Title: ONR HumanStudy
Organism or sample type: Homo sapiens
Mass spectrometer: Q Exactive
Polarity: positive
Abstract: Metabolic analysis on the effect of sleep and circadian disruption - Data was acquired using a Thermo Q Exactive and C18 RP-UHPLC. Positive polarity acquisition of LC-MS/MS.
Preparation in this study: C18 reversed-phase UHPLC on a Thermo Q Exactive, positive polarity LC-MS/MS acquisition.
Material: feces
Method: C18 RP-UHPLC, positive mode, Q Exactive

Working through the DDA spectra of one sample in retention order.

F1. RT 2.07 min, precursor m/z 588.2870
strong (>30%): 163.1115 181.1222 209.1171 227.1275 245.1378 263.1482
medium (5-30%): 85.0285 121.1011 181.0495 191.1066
The ion is C24H46NO15+. Confidence 0.93.
Assigned peaks: 85.0285 C4H5O2+; 163.1115 C11H15O+; 181.0495 C9H9O4+; 181.1222 C11H17O2+; 191.1066 C12H15O2+; 209.1171 C12H17O3+; 227.1275 C12H19O4+; 245.1378 C12H21O5+; 263.1482 C12H23O6+

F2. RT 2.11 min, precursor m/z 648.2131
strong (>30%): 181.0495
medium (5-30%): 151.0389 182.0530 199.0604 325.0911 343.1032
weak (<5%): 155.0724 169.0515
Likely formula C27H34O17 ([M+NH4]+, ion C27H38NO17+). Confidence 0.99.
Assigned peaks: 151.0389 C8H7O3+; 181.0495 C9H9O4+; 199.0604 C9H11O5+; 325.0911 C15H17O8+; 343.1032 C15H19O9+

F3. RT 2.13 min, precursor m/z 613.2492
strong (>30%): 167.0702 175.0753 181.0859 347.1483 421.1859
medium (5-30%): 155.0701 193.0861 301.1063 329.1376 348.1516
Likely formula C29H40O14 ([M+H]+, ion C29H41O14+). Class: 2-arylbenzofuran flavonoids. Confidence 0.97.
Assigned peaks: 155.0701 C8H11O3+; 167.0702 C9H11O3+; 175.0753 C11H11O2+; 181.0859 C10H13O3+; 193.0861 C11H13O3+; 301.1063 C17H17O5+; 329.1376 C19H21O5+; 347.1483 C19H23O6+; 421.1859 C22H29O8+

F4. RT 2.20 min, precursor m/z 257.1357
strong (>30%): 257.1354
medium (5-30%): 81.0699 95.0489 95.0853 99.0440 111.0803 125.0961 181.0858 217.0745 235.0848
Likely formula C11H22O5 ([M+Na]+, ion C11H22NaO5+). This ion alone may not settle the call. Confidence 0.90.
Assigned peaks: 81.0699 C6H9+; 95.0489 C6H7O+; 95.0853 C7H11+; 99.0440 C5H7O2+; 111.0803 C7H11O+; 257.1354 precursor

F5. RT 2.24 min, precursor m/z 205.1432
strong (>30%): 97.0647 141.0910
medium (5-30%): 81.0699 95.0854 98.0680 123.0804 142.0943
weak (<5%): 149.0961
Likely formula C10H20O4 ([M+H]+, ion C10H21O4+). Confidence 0.99.
Assigned peaks: 81.0699 C6H9+; 95.0854 C7H11+; 97.0647 C6H9O+; 141.0910 C8H13O2+ loss of C2H8O2

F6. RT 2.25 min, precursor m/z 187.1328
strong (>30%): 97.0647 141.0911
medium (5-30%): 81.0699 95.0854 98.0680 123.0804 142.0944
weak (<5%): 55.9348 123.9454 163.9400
Likely formula C10H18O3 ([M+H]+, ion C10H19O3+). Confidence 0.96.
Structure candidates for C10H18O3 [M+H]+, most likely first: ethyl 3-(oxan-3-yl)propanoate, CCOC(=O)CCC1CCCOC1, p=9%; ethyl 2-(2-methyloxan-4-yl)acetate, CCOC(=O)CC1CCOC(C)C1, p=4%; other, p=87%
Assigned peaks: 81.0699 C6H9+; 95.0854 C7H11+ loss of C3H8O3; 97.0647 C6H9O+ loss of C4H10O2; 141.0911 C8H13O2+ loss of C2H6O

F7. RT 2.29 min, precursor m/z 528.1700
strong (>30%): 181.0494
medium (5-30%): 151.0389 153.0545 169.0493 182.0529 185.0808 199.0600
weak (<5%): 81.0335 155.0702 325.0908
Likely formula C23H26O13 ([M+NH4]+, ion C23H30NO13+). Confidence 0.96.
Assigned peaks: 151.0389 C8H7O3+; 153.0545 C8H9O3+; 155.0702 C8H11O3+; 169.0493 C8H9O4+; 181.0494 C9H9O4+; 185.0808 C9H13O4+; 199.0600 C9H11O5+; 325.0908 C15H17O8+

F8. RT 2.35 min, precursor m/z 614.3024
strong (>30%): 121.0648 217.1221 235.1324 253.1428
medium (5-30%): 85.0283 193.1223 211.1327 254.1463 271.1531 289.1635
Likely formula C26H44O15 ([M+NH4]+, ion C26H48NO15+). Confidence 0.99.
Assigned peaks: 85.0283 C4H5O2+; 121.0648 C8H9O+; 193.1223 C12H17O2+; 211.1327 C12H19O3+; 217.1221 C14H17O2+; 235.1324 C14H19O3+; 253.1428 C14H21O4+; 271.1531 C14H23O5+; 289.1635 C14H25O6+

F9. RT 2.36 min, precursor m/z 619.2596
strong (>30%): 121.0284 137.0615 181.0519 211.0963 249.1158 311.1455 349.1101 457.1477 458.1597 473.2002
Likely formula C26H44O15 ([M+Na]+, ion C26H44NaO15+). This ion alone may not settle the call. Confidence 0.90.
Assigned peaks: 121.0284 C7H5O2+; 211.0963 C11H15O4+; 311.1455 C14H24NaO6+; 349.1101 C12H22NaO10+; 473.2002 C20H34NaO11+

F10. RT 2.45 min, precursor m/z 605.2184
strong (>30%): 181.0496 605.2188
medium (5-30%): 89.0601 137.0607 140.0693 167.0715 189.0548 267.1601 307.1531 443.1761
Likely formula C28H38O13 ([M+Na]+, ion C28H38NaO13+). Confidence 0.97.
Structure candidates for C28H38O13 [M+Na]+, most likely first: Lyoniresinol 9'-glucoside, COc1cc(C2c3c(cc(OC)c(O)c3OC)CC(CO)C2COC2OC(CO)C(O)C(O)C2O)cc(OC)c1O, p=17%; Tortoside B (Manglieside E), COc1cc(C2OCC(Cc3cc(OC)c(OC4OC(CO)C(O)C(O)C4O)c(OC)c3)C2CO)cc(OC)c1O, p=13%; 5,5'-Dimethoxylariciresinol 4-O-glucoside, COc1cc(CC2COC(c3cc(OC)c(OC4OC(CO)C(O)C(O)C4O)c(OC)c3)C2CO)cc(OC)c1O, p=5%; COc1cc(C2CC(CO)C(Cc3cc(OC)c(OC4OC(CO)C(O)C(O)C4O)c(OC)c3)O2)cc(OC)c1O, p=5%; COc1cc(C2OCC(Cc3ccc(OC)c(OC4OC(CO)C(O)C(O)C4O)c3OC)C2CO)cc(OC)c1O, p=4%; other, p=56%
Assigned peaks: 89.0601 C4H9O2+; 137.0607 C8H9O2+; 181.0496 C9H9O4+; 189.0548 C11H9O3+; 267.1601 C15H23O4+; 605.2188 precursor

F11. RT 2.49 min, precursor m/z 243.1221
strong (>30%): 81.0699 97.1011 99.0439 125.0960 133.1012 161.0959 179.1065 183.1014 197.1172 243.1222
Likely formula C12H18O5 ([M+H]+, ion C12H19O5+). Confidence 0.84.
Assigned peaks: 81.0699 C6H9+; 97.1011 C7H13+; 99.0439 C5H7O2+; 133.1012 C10H13+; 161.0959 C11H13O+ loss of CH6O4; 179.1065 C11H15O2+ loss of CH2O2 + H2O; 183.1014 C10H15O3+ loss of C2H4O2; 197.1172 C11H17O3+ loss of CH2O2; 243.1222 precursor

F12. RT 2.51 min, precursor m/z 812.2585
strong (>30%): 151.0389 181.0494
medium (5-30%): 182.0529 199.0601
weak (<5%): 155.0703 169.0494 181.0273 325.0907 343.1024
Likely formula C36H42O20 ([M+NH4]+, ion C36H46NO20+). Confidence 0.99.
Structure candidates for C36H42O20 [M+NH4]+, most likely first: COc1cc(OC2OC(COC(=O)c3ccc(OC4OC(COC(=O)c5cc(OC)c(O)c(OC)c5)C(O)C(O)C4O)c(OC)c3)C(O)C(O)C2O)ccc1O, p=16%; COc1cc(O)ccc1OC1OC(COC(=O)c2ccc(OC3OC(COC(=O)c4cc(OC)c(O)c(OC)c4)C(O)C(O)C3O)c(OC)c2)C(O)C(O)C1O, p=6%; COc1cc(C(=O)OCC2OC(Oc3ccc(OC4OC(COC(=O)c5cc(OC)c(O)c(OC)c5)C(O)C(O)C4O)cc3OC)C(O)C(O)C2O)ccc1O, p=5%; other, p=73%
Assigned peaks: 151.0389 C8H7O3+; 181.0494 C9H9O4+; 199.0601 C9H11O5+; 325.0907 C15H17O8+

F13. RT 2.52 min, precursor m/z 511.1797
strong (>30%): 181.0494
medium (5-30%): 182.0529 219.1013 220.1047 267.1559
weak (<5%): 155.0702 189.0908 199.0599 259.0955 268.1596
The ion is C24H31O12+. Confidence 0.96.
Assigned peaks: 181.0494 C9H9O4+; 189.0908 C12H13O2+; 219.1013 C13H15O3+

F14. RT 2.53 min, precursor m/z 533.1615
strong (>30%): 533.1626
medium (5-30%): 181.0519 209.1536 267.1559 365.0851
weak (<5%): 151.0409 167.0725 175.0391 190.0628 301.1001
Likely formula C24H30O12 ([M+Na]+, ion C24H30NaO12+). Confidence 0.96.
Assigned peaks: 175.0391 C10H7O3+; 190.0628 C11H10O3+•; 209.1536 C13H21O2+; 267.1559 C13H24NaO4+; 533.1626 precursor

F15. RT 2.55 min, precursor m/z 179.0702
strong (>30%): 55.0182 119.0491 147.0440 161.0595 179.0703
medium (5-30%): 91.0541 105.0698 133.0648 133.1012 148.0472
C10H10O3, [M+H]+: Coniferyl aldehyde or an isomer (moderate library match). C(C=O)=Cc1ccc(O)c(OC)c1.
Assigned peaks: 55.0182 C3H3O+; 91.0541 C7H7+ loss of C3H4O3; 105.0698 C8H9+ loss of C2H2O3; 119.0491 C8H7O+ loss of C2H4O2; 133.0648 C9H9O+ loss of CH2O2; 147.0440 C9H7O2+ loss of CH4O; 161.0595 C10H9O2+ loss of H2O; 179.0703 precursor

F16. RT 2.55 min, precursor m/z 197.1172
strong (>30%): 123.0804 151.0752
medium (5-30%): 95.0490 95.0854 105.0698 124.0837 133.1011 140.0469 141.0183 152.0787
The ion is C11H17O3+. Confidence 1.00.
Assigned peaks: 95.0490 C6H7O+; 95.0854 C7H11+; 105.0698 C8H9+ loss of C3H8O3; 133.1011 C10H13+ loss of CH2O2 + H2O; 140.0469 C7H8O3+•; 151.0752 C9H11O2+ loss of C2H6O

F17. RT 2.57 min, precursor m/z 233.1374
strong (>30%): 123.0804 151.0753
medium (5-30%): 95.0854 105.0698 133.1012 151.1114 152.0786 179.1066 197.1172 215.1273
Likely formula C11H20O5 ([M+H]+, ion C11H21O5+). Confidence 0.98.
Assigned peaks: 95.0854 C7H11+; 105.0698 C8H9+; 133.1012 C10H13+; 151.0753 C9H11O2+ loss of C2H10O3; 151.1114 C10H15O+ loss of CH6O4; 179.1066 C11H15O2+ loss of 3 H2O; 197.1172 C11H17O3+ loss of 2 H2O; 215.1273 C11H19O4+ loss of H2O

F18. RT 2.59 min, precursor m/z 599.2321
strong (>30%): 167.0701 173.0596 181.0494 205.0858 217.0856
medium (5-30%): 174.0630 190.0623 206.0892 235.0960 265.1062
Likely formula C28H38O14 ([M+H]+, ion C28H39O14+). Confidence 0.98.
Assigned peaks: 167.0701 C9H11O3+; 173.0596 C11H9O2+; 181.0494 C9H9O4+; 190.0623 C11H10O3+•; 205.0858 C12H13O3+; 217.0856 C13H13O3+; 235.0960 C13H15O4+; 265.1062 C14H17O5+

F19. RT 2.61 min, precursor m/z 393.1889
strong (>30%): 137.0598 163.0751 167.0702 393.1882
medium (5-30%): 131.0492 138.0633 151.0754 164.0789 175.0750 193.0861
Likely formula C21H28O7 ([M+H]+, ion C21H29O7+). Confidence 0.98.
Structure candidates for C21H28O7 [M+H]+, most likely first: COc1cc(CC(CO)C(CO)Cc2cc(OC)c(O)c(OC)c2)ccc1O, p=44%; other, p=56%
Assigned peaks: 131.0492 C9H7O+; 137.0598 C8H9O2+; 151.0754 C9H11O2+; 163.0751 C10H11O2+; 167.0702 C9H11O3+; 175.0750 C11H11O2+; 193.0861 C11H13O3+; 393.1882 precursor

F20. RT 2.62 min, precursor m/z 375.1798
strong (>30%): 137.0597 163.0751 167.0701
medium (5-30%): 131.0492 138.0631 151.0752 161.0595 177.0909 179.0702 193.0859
The ion is C21H27O6+. Confidence 1.00.
Structure candidates, most likely first: COc1cc(CC(CO)C(CO)Cc2cc(OC)c(O)c(OC)c2)ccc1O as [M+H-H2O]+, p=18%; COc1cc(CC2COCC2Cc2cc(OC)c(O)c(OC)c2)ccc1O as [M+H]+ (in silico), p=4%; other, p=78%
Assigned peaks: 131.0492 C9H7O+; 137.0597 C8H9O2+; 151.0752 C9H11O2+; 161.0595 C10H9O2+; 163.0751 C10H11O2+; 167.0701 C9H11O3+; 177.0909 C11H13O2+; 179.0702 C10H11O3+; 193.0859 C11H13O3+

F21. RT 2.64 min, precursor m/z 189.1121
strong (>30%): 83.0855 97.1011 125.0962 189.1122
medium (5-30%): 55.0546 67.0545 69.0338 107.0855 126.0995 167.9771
Azelaic acid, C9H16O4, [M+H]+, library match (level 2). SMILES O=C(O)CCCCCCCC(=O)O Lipid shorthand: FA 9:1;O2. Isomers are not excluded.
Assigned peaks: 55.0546 C4H7+; 67.0545 C5H7+; 69.0338 C4H5O+; 83.0855 C6H11+; 97.1011 C7H13+ loss of C2H4O4; 107.0855 C8H11+ loss of CH6O4; 189.1122 precursor

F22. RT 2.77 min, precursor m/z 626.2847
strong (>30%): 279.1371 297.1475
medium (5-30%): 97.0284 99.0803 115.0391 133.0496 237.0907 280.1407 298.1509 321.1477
Likely formula C30H40O13 ([M+NH4]+, ion C30H44NO13+). Confidence 0.98.
Assigned peaks: 97.0284 C5H5O2+; 99.0803 C6H11O+; 115.0391 C5H7O3+; 133.0496 C5H9O4+; 237.0907 C16H13O2+; 279.1371 C19H19O2+; 297.1475 C19H21O3+; 321.1477 C21H21O3+

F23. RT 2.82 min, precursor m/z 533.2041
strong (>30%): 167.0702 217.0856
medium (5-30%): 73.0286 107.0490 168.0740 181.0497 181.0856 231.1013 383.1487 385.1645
The ion is C27H33O11+. Confidence 0.99.
Assigned peaks: 73.0286 C3H5O2+; 107.0490 C7H7O+; 167.0702 C9H11O3+; 181.0497 C9H9O4+; 181.0856 C10H13O3+; 217.0856 C13H13O3+; 231.1013 C14H15O3+; 383.1487 C22H23O6+; 385.1645 C22H25O6+

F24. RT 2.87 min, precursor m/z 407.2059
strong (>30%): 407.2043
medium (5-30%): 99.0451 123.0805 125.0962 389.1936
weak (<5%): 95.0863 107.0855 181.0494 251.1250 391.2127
Likely formula C20H32O7 ([M+Na]+, ion C20H32NaO7+). Confidence 0.92.
Assigned peaks: 95.0863 C7H11+; 99.0451 C5H7O2+; 107.0855 C8H11+; 181.0494 C9H9O4+; 251.1250 C12H20NaO4+; 389.1936 C20H30NaO6+ loss of H2O; 407.2043 precursor

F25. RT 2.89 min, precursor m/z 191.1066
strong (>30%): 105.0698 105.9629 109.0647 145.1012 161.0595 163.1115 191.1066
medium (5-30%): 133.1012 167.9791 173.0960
The ion is C12H15O2+. Confidence 1.00.
Assigned peaks: 105.0698 C8H9+ loss of C4H6O2; 109.0647 C7H9O+ loss of C5H6O; 133.1012 C10H13+ loss of C2H2O2; 145.1012 C11H13+ loss of CH2O2; 161.0595 C10H9O2+ loss of C2H6; 163.1115 C11H15O+ loss of CO; 173.0960 C12H13O+ loss of H2O; 191.1066 precursor

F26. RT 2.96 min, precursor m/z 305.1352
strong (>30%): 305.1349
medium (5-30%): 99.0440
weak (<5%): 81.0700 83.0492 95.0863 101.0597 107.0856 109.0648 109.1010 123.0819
Likely formula C15H22O5 ([M+Na]+, ion C15H22NaO5+). Confidence 0.91.
Assigned peaks: 81.0700 C6H9+; 83.0492 C5H7O+; 95.0863 C7H11+; 99.0440 C5H7O2+; 101.0597 C5H9O2+; 107.0856 C8H11+; 109.0648 C7H9O+; 109.1010 C8H13+; 305.1349 precursor

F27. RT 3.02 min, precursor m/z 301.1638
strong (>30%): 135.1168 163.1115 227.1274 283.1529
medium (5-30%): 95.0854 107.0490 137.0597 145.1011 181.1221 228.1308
Likely formula C15H24O6 ([M+H]+, ion C15H25O6+). Confidence 0.81.
Assigned peaks: 95.0854 C7H11+; 107.0490 C7H7O+; 135.1168 C10H15+; 137.0597 C8H9O2+; 145.1011 C11H13+; 163.1115 C11H15O+; 181.1221 C11H17O2+; 227.1274 C12H19O4+ loss of C3H6O2; 283.1529 C15H23O5+ loss of H2O

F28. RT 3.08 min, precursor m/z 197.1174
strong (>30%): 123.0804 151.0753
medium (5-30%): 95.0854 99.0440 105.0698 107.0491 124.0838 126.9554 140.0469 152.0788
The ion is C11H17O3+. Confidence 1.00.
Assigned peaks: 95.0854 C7H11+; 99.0440 C5H7O2+ loss of C6H10O; 105.0698 C8H9+ loss of C3H8O3; 107.0491 C7H7O+ loss of C4H10O2; 151.0753 C9H11O2+ loss of C2H6O

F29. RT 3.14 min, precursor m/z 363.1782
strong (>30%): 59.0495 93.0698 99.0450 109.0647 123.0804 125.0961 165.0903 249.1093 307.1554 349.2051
The ion is C18H28NaO6+. This ion alone may not settle the call. Confidence 0.90.
Assigned peaks: 59.0495 C3H7O+; 93.0698 C7H9+; 99.0450 C5H7O2+; 109.0647 C7H9O+; 165.0903 C10H13O2+; 249.1093 C12H18NaO4+; 307.1554 C17H23O5+ loss of CH5NaO

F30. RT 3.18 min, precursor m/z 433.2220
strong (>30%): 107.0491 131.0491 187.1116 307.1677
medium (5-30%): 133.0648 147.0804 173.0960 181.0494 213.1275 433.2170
Likely formula C24H32O7 ([M+H]+, ion C24H33O7+). Confidence 0.82.
Assigned peaks: 107.0491 C7H7O+; 131.0491 C9H7O+; 133.0648 C9H9O+; 147.0804 C10H11O+; 173.0960 C12H13O+; 181.0494 C9H9O4+; 187.1116 C13H15O+; 213.1275 C15H17O+; 307.1677 C21H23O2+; 433.2170 precursor

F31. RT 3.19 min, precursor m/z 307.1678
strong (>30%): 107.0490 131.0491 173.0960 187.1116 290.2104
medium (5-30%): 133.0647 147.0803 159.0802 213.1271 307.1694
The ion is C21H23O2+. Confidence 0.98.
Assigned peaks: 107.0490 C7H7O+; 131.0491 C9H7O+; 133.0647 C9H9O+; 147.0803 C10H11O+; 159.0802 C11H11O+; 173.0960 C12H13O+; 187.1116 C13H15O+; 213.1271 C15H17O+ loss of C6H6O; 307.1694 precursor

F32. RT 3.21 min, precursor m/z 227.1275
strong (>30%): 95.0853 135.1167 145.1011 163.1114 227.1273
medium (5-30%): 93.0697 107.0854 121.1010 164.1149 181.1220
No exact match. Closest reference: Dodecanedioic acid, O=C(O)CCCCCCCCCCC(=O)O ([M+H]+ 231.1591), shifted by -4.0313 (-H4). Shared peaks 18, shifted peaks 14. Ion C12H19O4+, neutral C12H18O4. Treat the relationship as a lead only.
Assigned peaks: 93.0697 C7H9+; 95.0853 C7H11+; 107.0854 C8H11+; 135.1167 C10H15+ loss of C2H4O4; 145.1011 C11H13+ loss of CH6O4; 163.1114 C11H15O+ loss of CH2O2 + H2O; 181.1220 C11H17O2+ loss of CH2O2; 227.1273 precursor

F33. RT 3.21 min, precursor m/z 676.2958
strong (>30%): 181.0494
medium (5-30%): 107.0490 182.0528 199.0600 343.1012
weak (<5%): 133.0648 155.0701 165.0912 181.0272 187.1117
Likely formula C34H42O13 ([M+NH4]+, ion C34H46NO13+). Confidence 0.99.
Structure candidates for C34H42O13 [M+NH4]+, most likely first: COc1cc(C(=O)OCC2OC(OC(CCc3ccc(O)cc3)CC(O)CCc3ccc(O)cc3)C(O)C(O)C2O)cc(OC)c1O (in silico), p=17%; other, p=83%
Assigned peaks: 107.0490 C7H7O+; 165.0912 C10H13O2+; 181.0494 C9H9O4+; 187.1117 C13H15O+; 199.0600 C9H11O5+; 343.1012 C15H19O9+

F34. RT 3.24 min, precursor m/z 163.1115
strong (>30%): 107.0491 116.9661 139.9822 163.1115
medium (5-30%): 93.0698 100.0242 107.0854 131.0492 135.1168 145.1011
The ion is C11H15O+. Confidence 1.00.
Assigned peaks: 93.0698 C7H9+ loss of C4H6O; 107.0491 C7H7O+ loss of C4H8; 107.0854 C8H11+ loss of C3H4O; 135.1168 C10H15+ loss of CO; 145.1011 C11H13+ loss of H2O; 163.1115 precursor

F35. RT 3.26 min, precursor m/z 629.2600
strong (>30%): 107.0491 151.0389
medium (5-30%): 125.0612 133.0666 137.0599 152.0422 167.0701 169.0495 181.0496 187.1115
Likely formula C33H40O12 ([M+H]+, ion C33H41O12+). Confidence 0.93.
Structure candidates for C33H40O12 [M+H]+, most likely first: COc1cc(C(=O)OCC2OC(OC(CCc3ccc(O)cc3)CC(O)CCc3ccc(O)cc3)C(O)C(O)C2O)ccc1O (in silico), p=19%; other, p=81%
Assigned peaks: 107.0491 C7H7O+; 137.0599 C8H9O2+; 151.0389 C8H7O3+; 167.0701 C9H11O3+; 169.0495 C8H9O4+; 181.0496 C9H9O4+; 187.1115 C13H15O+

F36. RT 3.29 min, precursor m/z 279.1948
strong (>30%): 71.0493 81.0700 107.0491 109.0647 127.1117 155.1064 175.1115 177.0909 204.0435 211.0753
The ion is C17H27O3+. Confidence 0.99.
Assigned peaks: 71.0493 C4H7O+; 81.0700 C6H9+; 107.0491 C7H7O+; 109.0647 C7H9O+; 127.1117 C8H15O+; 155.1064 C9H15O2+; 175.1115 C12H15O+; 177.0909 C11H13O2+

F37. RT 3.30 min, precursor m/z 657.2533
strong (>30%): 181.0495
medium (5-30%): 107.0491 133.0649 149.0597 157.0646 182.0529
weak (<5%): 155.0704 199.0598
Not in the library, but it fragments like a known compound (O=C(CCc1ccc(O)cc1)CC(CCc1ccc(O)cc1)OC1OC(COC(=O)C=Cc2ccc(O)cc2)C(O)C(O)C1O) offset by +34.0055 = +H2O2. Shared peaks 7, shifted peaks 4. So [M+H]+ of C34H40O13. Suggests two hydroxyls across a double bond.
Assigned peaks: 107.0491 C7H7O+; 133.0649 C9H9O+; 149.0597 C9H9O2+; 157.0646 C11H9O+; 181.0495 C9H9O4+; 199.0598 C9H11O5+

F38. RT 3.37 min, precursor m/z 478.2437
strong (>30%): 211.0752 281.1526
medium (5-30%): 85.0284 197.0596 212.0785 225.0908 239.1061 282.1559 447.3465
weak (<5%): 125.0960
Likely formula C25H32O8 ([M+NH4]+, ion C25H36NO8+). Confidence 0.98.
Assigned peaks: 85.0284 C4H5O2+; 197.0596 C13H9O2+; 211.0752 C14H11O2+; 225.0908 C15H13O2+; 239.1061 C16H15O2+; 281.1526 C19H21O2+
